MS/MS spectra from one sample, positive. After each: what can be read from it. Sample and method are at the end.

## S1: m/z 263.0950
115.022:57[C5H7OS+] 122.071:291[C6H8N3+] 144.027:37 144.047:149[C6H10NOS+] 147.080:96[C10H11O+] 149.080:61 191.052:61 192.059:40[C9H10N3S+] 199.100:195 204.054:42 212.102:43 222.068:159[C10H12N3OS+] 231.069:47[C11H11N4S+] 232.078:380 233.066:43 233.085:63[C11H13N4S+] 245.087:89[C12H13N4S+] 263.096:999[precursor]
Assignment: Ion formula C12H15N4OS+; adduct and structure open. Likely class: Diazines. Retention time: 31 s.

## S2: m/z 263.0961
115.023:48[C5H7OS+] 122.072:61 144.049:33 147.079:97 149.083:72 173.081:32[C9H9N4+] 190.042:24[C9H8N3S+] 191.053:74 199.098:173[C11H11N4+] 200.106:52 217.054:20[C10H9N4S+] 222.072:127[C10H12N3OS+] 231.070:51[C11H11N4S+] 232.076:342 233.084:97[C11H13N4S+] 234.076:24 245.087:63[C12H13N4S+] 263.096:999[precursor]
Assignment: Tentative: Thiochrome (C12H14N4OS, [M+H]+), CC1=C(CCO)SC2=Nc3nc(C)ncc3CN21, or a close isomer. Retention time: 37 s.

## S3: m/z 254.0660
121.028:116[C7H5O2+] 123.071:64 124.040:71[C6H6NO2+] 138.056:97[C7H8NO2+] 148.038:98[C8H6NO2+] 152.037:162 165.041:464 166.050:999[C8H8NO3+] 167.050:140 170.046:662[C7H8NO4+] 190.053:59 192.070:59 206.047:73 208.061:558[C10H10NO4+] 218.043:107[C11H8NO4+] 219.015:58 226.040:110 254.067:144[precursor]
Assignment: Likely formula C11H11NO6 ([M+H]+, ion C11H12NO6+). Retention time: 52 s.

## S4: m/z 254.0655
96.037:41 108.045:54[C6H6NO+] 121.029:65[C7H5O2+] 124.040:118[C6H6NO2+] 138.059:132 148.040:55[C8H6NO2+] 152.036:84 165.017:58[C8H5O4+] 165.042:314 166.051:999[C8H8NO3+] 167.055:175 170.044:532[C7H8NO4+] 171.047:42 192.065:86[C10H10NO3+] 208.061:248[C10H10NO4+] 209.065:102 218.052:80 254.067:83[precursor]
Assignment: Likely formula C11H11NO6 ([M+H]+, ion C11H12NO6+). Retention time: 53 s.

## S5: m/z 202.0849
128.036:54 142.064:50[C10H8N+] 146.063:109 147.062:59 156.081:999[C11H10N+] 157.081:48 184.077:417[C12H10NO+] 185.082:102
Assignment: C12H12NO2+ fits the precursor and fragments; [M+H]+ of C12H11NO2. Structure not assigned. Retention time: 54 s.

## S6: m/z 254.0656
124.037:103 137.048:52 138.052:125 152.033:67[C7H6NO3+] 165.041:207[C5H9O6+] 166.001:53 166.050:999[C8H8NO3+] 167.051:66 170.044:407[C7H8NO4+] 171.051:73 190.047:46 208.061:382[C10H10NO4+] 209.067:51 218.042:57 254.066:109[precursor]
Assignment: Likely formula C11H11NO6 ([M+H]+, ion C11H12NO6+). Retention time: 63 s.

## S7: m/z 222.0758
119.021:65 119.049:672[C8H7O+] 120.081:47[C8H10N+] 132.044:49[C8H6NO+] 147.044:999[C9H7O2+] 148.024:84 148.048:184 149.029:58 170.951:50 180.070:52
Assignment: Ion formula C11H12NO4+; adduct and structure open. Retention time: 127 s.

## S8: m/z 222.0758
119.050:671[C8H7O+] 120.048:82 147.044:999[C9H7O2+] 148.047:168
Assignment: Ion formula C11H12NO4+; adduct and structure open. Retention time: 132 s.

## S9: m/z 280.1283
105.035:999[C7H5O+] 106.035:82 110.070:73[C5H8N3+] 114.056:48[C5H8NO2+] 123.080:177[C8H11O+] 124.090:150 136.060:44[C4H10NO4+] 138.065:57[C6H8N3O+] 147.040:48[C4H7N2O4+] 189.113:43 201.097:40 204.117:58 263.105:49[C13H15N2O4+]
Assignment: Best formula C13H17N3O4 as [M+H]+; not identified further. Retention time: 134 s.

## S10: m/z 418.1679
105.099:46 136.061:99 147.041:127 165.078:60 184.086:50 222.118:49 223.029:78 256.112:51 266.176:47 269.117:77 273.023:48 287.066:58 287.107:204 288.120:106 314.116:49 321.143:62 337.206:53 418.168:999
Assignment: Unassigned. Retention time: 137 s.

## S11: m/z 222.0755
119.050:549[C8H7O+] 120.054:78 147.044:999[C9H7O2+] 148.047:111
Assignment: Ion formula C11H12NO4+; adduct and structure open. Retention time: 147 s.

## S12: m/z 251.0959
179.049:205 183.057:103[C8H11N2OS+] 192.057:165[C9H10N3S+] 210.070:999[C9H12N3OS+] 211.076:137 212.062:46 220.077:504 221.080:81 234.072:74[C11H12N3OS+] 251.094:642[precursor]
Assignment: Ion formula C11H15N4OS+; adduct and structure open. Retention time: 147 s.

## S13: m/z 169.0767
115.055:224[C9H7+] 141.048:34 142.064:84[C10H8N+] 143.079:45 153.068:38 169.075:999[precursor]
Assignment: Likely formula C11H8N2 ([M+H]+, ion C11H9N2+). Retention time: 152 s.
Chance of each structure for C11H8N2 [M+H]+: Norharman, c1ccc2c(c1)[nH]c1cnccc12, p=38%; Carboline, c1ccc2c(c1)[nH]c1ncccc12, p=15%; 5-Carboline, c1ccc2c(c1)[nH]c1ccncc12, p=4%; not listed, p=43%

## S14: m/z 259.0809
122.074:47 123.062:45 133.076:60[C8H9N2+] 152.070:72 170.072:331[C10H8N3+] 184.073:61 188.081:808[C10H10N3O+] 189.084:122 213.082:44 214.061:368[C11H8N3O2+] 215.062:113 215.091:56[C11H11N4O+] 216.077:144[C11H10N3O2+] 232.072:999[C11H10N3O3+] 233.079:92 234.083:58 246.114:93 259.082:903[precursor]
Assignment: Likely formula C12H10N4O3 ([M+H]+, ion C12H11N4O3+). Likely class: Pteridines and derivatives. Retention time: 157 s.
Chance of each structure for C12H10N4O3 [M+H]+: 8-methoxy-7-methyl-1H-benzo[g]pteridine-2,4-dione, COc1cc2nc3[nH]c(=O)[nH]c(=O)c3nc2cc1C, p=9%; 11-hydroxylumichrome, Cc1cc2nc3[nH]c(=O)[nH]c(=O)c3nc2cc1CO, p=7%; not listed, p=84%

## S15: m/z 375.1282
172.088:162 190.102:48 214.097:120[C12H12N3O+] 216.077:141[C11H10N3O2+] 217.078:49 243.088:999[C12H11N4O2+] 244.086:76[C16H10N3+] 285.097:173[C14H13N4O3+] 297.090:57[C16H13N2O4+] 339.110:118[C17H15N4O4+] 357.114:125 375.130:143[precursor]
Assignment: Likely formula C17H18N4O6 ([M+H]+, ion C17H19N4O6+). Likely class: Pteridines and derivatives. Retention time: 173 s.
Chance of each structure for C17H18N4O6 [M+H]+: Cc1cc2nc3c(=O)[nH]c(=O)nc-3n(CC(O)C(O)C(=O)CO)c2cc1C, p=27%; Cc1cc2nc3c(=O)[nH]c(=O)nc-3n(CC3OC(O)C(O)C3O)c2cc1C, p=6%; not listed, p=67%

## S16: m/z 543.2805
126.022:134 132.091:79 147.116:103[C11H15+] 157.102:109[C12H13+] 185.135:79 187.143:100 251.178:96[C19H23+] 253.192:102 269.187:106[C19H25O+] 271.207:97[C19H27O+] 295.199:156 313.215:205[C21H29O2+] 331.225:385[C21H31O3+] 332.232:130 349.236:999[C21H33O4+] 350.217:143 367.241:216 368.106:100
Assignment: Ion formula C27H43O11+; adduct and structure open. Retention time: 173 s.
Chance of each structure for C27H42O11 [M+H]+: Cortolone-3-glucuronide, CC12CC(OC3OC(C(=O)O)C(O)C(O)C3O)CCC1CCC1C2C(=O)CC2(C)C1CCC2(O)C(O)CO, p=16%; CC12CCC(OC3OC(C(=O)O)C(O)C(O)C3O)CC1CCC1C2C(=O)CC2(C)C1CCC2(O)C(O)CO, p=6%; not listed, p=78%

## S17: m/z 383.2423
131.086:136[C10H11+] 133.100:177[C10H13+] 135.118:148[C10H15+] 147.117:495[C11H15+] 159.120:135 161.097:200[C11H13O+] 173.101:148 175.111:237[C12H15O+] 209.133:127[C16H17+] 251.181:562[C19H23+] 252.183:132 269.191:999[C19H25O+] 270.189:141 281.190:149[C20H25O+] 293.190:168[C21H25O+] 311.204:282 329.210:587[C21H29O3+] 347.213:276
Assignment: Likely formula C21H34O6 ([M+H]+, ion C21H35O6+). Retention time: 202 s.

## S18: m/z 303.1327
128.050:86[C9H6N+] 131.048:71[C9H7O+] 146.061:434[C9H8NO+] 147.065:71 173.070:154[C10H9N2O+] 174.055:154[C10H8NO2+] 200.094:70 212.102:95 215.081:150[C12H11N2O2+] 215.117:94[C13H15N2O+] 228.087:164 229.098:104[C13H13N2O2+] 229.134:538[C14H17N2O+] 230.118:108[C14H16NO2+] 243.090:234 257.129:999[C15H17N2O2+] 258.117:275 285.120:186
Assignment: Ion formula C16H19N2O4+; adduct and structure open. Retention time: 204 s.

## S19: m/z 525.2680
141.018:54[C6H5O4+] 149.132:52[C11H17+] 161.098:104 175.112:76[C12H15O+] 231.136:57[C15H19O2+] 253.194:204[C19H25+] 254.197:55 255.173:70[C18H23O+] 269.192:53[C19H25O+] 271.204:507[C19H27O+] 272.210:91 283.205:111[C20H27O+] 295.205:221[C21H27O+] 313.215:431[C21H29O2+] 314.218:114 331.225:999[C21H31O3+] 332.229:245 349.234:108[C21H33O4+]
Assignment: Likely formula C27H40O10 ([M+H]+, ion C27H41O10+). Likely class: Steroids and steroid derivatives. Retention time: 223 s.
Chance of each structure: CC12CC(=O)C3C(CCC4CC(OC5OC(C(=O)O)C(O)C(O)C5O)CCC43C)C1CCC2C(=O)CO as [M+H]+, p=17%; Cortolone-3-glucuronide, CC12CC(OC3OC(C(=O)O)C(O)C(O)C3O)CCC1CCC1C2C(=O)CC2(C)C1CCC2(O)C(O)CO as [M+H-H2O]+, p=11%; CC12CC(=O)C3C(CCC4CC(O)CCC43C)C1CCC2C(=O)COC1OC(C(=O)O)C(O)C(O)C1O as [M+H]+, p=10%; not listed, p=62%

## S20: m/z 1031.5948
126.022:146[C2H8NO3S+] 333.239:53 337.250:121 355.260:83 462.267:506 463.269:150 464.262:47 478.260:51 480.277:999 481.279:268 482.279:122 498.281:177 499.291:67 516.296:42 538.284:44
Assignment: Ion formula C52H91N2O14S2+; adduct and structure open. Likely class: Steroids and steroid derivatives. Retention time: 237 s.
Chance of each structure for C26H45NO7S [2M+H]+: taurohyocholic acid, CC(CCC(=O)NCCS(=O)(=O)O)C1CCC2C3C(O)C(O)C4CC(O)CCC4(C)C3CCC12C, p=30%; not listed, p=70%

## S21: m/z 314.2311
105.037:67 107.084:69[C8H11+] 109.102:58[C8H13+] 144.104:530 145.100:77[C11H13+] 149.061:52[C9H9O2+] 153.128:312[C10H17O+] 157.051:744 158.058:126 162.110:54 171.136:212 172.143:77 185.125:55 215.080:98 255.157:999[C14H23O4+] 256.168:209 271.145:68 314.233:693[precursor]
Assignment: Ion formula C17H32NO4+; adduct and structure open. Likely class: Fatty Acyls. Retention time: 256 s.

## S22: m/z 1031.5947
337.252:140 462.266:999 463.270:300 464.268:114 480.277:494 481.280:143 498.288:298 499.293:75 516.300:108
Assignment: Ion formula C52H91N2O14S2+; adduct and structure open. Likely class: Steroids and steroid derivatives. Retention time: 259 s.

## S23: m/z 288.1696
116.051:111[C8H6N+] 144.045:166[C9H6NO+] 172.041:225[C10H6NO2+] 199.991:113 215.081:999[C12H11N2O2+] 216.087:146
Assignment: Likely formula C16H21N3O2 ([M+H]+, ion C16H22N3O2+). Retention time: 261 s.
Chance of each structure for C16H21N3O2 [M+H]+: N-[2-(diethylamino)ethyl]-2-oxo-1H-quinoline-4-carboxamide, CCN(CC)CCNC(=O)c1cc(=O)[nH]c2ccccc12, p=46%; not listed, p=54%

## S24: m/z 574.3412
126.024:697 159.117:260[C12H15+] 213.163:209[C16H21+] 225.166:204 227.181:231 236.059:423[C8H14NO5S+] 253.194:999[C19H25+] 254.202:211 267.176:169 281.226:251[C21H29+] 321.253:473 349.290:196 377.279:303 395.287:222 502.299:919[C29H44NO4S+] 503.294:226 520.306:679 521.311:168
Assignment: CC(CCC(O)C(C)C(=O)NCCS(=O)(=O)O)C1CCC2C3C(O)CC4CC(O)CCC4(C)C3CC(O)C12C or a close isomer (C29H51NO8S, [M+H]+). Retention time: 266 s.
Chance of each structure for C29H51NO8S [M+H]+: CC(CCC(O)C(C)C(=O)NCCS(=O)(=O)O)C1CCC2C3C(O)CC4CC(O)CCC4(C)C3CC(O)C12C, p=29%; not listed, p=71%

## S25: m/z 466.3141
158.082:242[C7H12NO3+ from *C(C)CCC(=O)NCC(=O)O] 159.118:194[C12H15+] 171.117:140[C13H15+] 199.148:323[C15H19+] 209.133:484[C16H17+] 211.147:177[C16H19+] 213.163:369[C16H21+] 227.141:500[C16H19O+] 227.178:311[C17H23+] 229.159:166[C16H21O+] 241.193:130 295.241:120 319.240:544[C24H31+] 320.238:150 337.251:914[C24H33O+] 338.256:276 412.282:999 413.288:284
Assignment: Putatively glycocholic acid (C26H43NO6, [M+H]+): CC(CCC(=O)NCC(=O)O)C1CCC2C3C(O)CC4CC(O)CCC4(C)C3CC(O)C12C. (Steroids and steroid derivatives). Retention time: 273 s.

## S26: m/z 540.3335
126.020:573[C5H4NO3+] 145.100:461[C11H13+] 147.118:251[C11H15+] 148.002:329 159.118:556[C12H15+] 171.119:279[C10H19S+] 173.131:345[C13H17+] 184.074:268 199.145:287 227.177:340[C17H23+] 241.196:312 250.109:340 253.194:419[C19H25+] 379.298:623[C27H39O+] 502.239:258 504.309:999[C29H46NO4S+] 520.240:294 538.246:668
Assignment: Ion formula C29H50NO6S+; adduct and structure open. Likely class: Steroids and steroid derivatives. Retention time: 292 s.
Chance of each structure for C29H51NO7S [M+H-H2O]+: CC(CCCC(C)C1CCC2C3C(O)CC4CC(O)CCC4(C)C3CC(O)C12C)C(=O)NCCS(=O)(=O)O, p=26%; not listed, p=74%

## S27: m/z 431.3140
143.086:138[C11H11+] 145.101:369[C11H13+] 157.101:135[C12H13+] 159.117:217[C12H15+] 171.122:140 173.133:137[C13H17+] 175.152:129 199.145:225 201.163:171[C15H21+] 213.165:214[C16H21+] 227.179:175[C17H23+] 241.196:211[C18H25+] 253.190:152 254.205:135 255.205:252 367.299:248[C26H39O+] 413.303:999[C27H41O3+] 414.301:274
Assignment: Ion formula C27H43O4+; adduct and structure open. Likely class: Steroids and steroid derivatives. Retention time: 308 s.

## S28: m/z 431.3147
105.072:220 119.080:169 121.100:175[C9H13+] 133.102:174[C10H13+] 145.104:417 147.118:155[C11H15+] 171.117:167[C13H15+] 173.134:213 199.145:240 213.164:156[C16H21+] 215.179:188[C16H23+] 227.144:152[C16H19O+] 227.181:281[C17H23+] 253.189:164 255.212:249[C19H27+] 367.298:243[C26H39O+] 413.304:999[C27H41O3+] 414.310:250
Assignment: Ion formula C27H43O4+; adduct and structure open. Likely class: Steroids and steroid derivatives. Retention time: 310 s.

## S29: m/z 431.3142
131.087:135[C10H11+] 145.101:307[C11H13+] 147.118:140[C11H15+] 157.101:135[C12H13+] 159.117:246[C12H15+] 161.132:136[C12H17+] 173.096:133 199.148:188[C15H19+] 213.162:290[C16H21+] 215.178:144[C16H23+] 227.178:356[C17H23+] 241.194:131[C18H25+] 253.190:137 254.204:154 255.206:185 367.295:284 413.303:999[C27H41O3+] 414.308:260
Assignment: C27H46O6, [M+H-2H2O]+, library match (level 2). SMILES C(C)(CCCC(CO)C(=O)O)C1CCC2C3C(O)CC4CC(O)CCC4(C)C3CC(O)C12C Could also be Varanic acid (CC(CCC(O)C(C)C(=O)O)C1CCC2C3C(O)CC4CC(O)CCC4(C)C3CC(O)C12C). Retention time: 313 s.

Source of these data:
Source given for the study: animalia
MS platform: maXis
Preparation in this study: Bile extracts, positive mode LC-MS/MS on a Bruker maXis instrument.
Material: bile
Method: positive mode LC-MS/MS, maXis
Data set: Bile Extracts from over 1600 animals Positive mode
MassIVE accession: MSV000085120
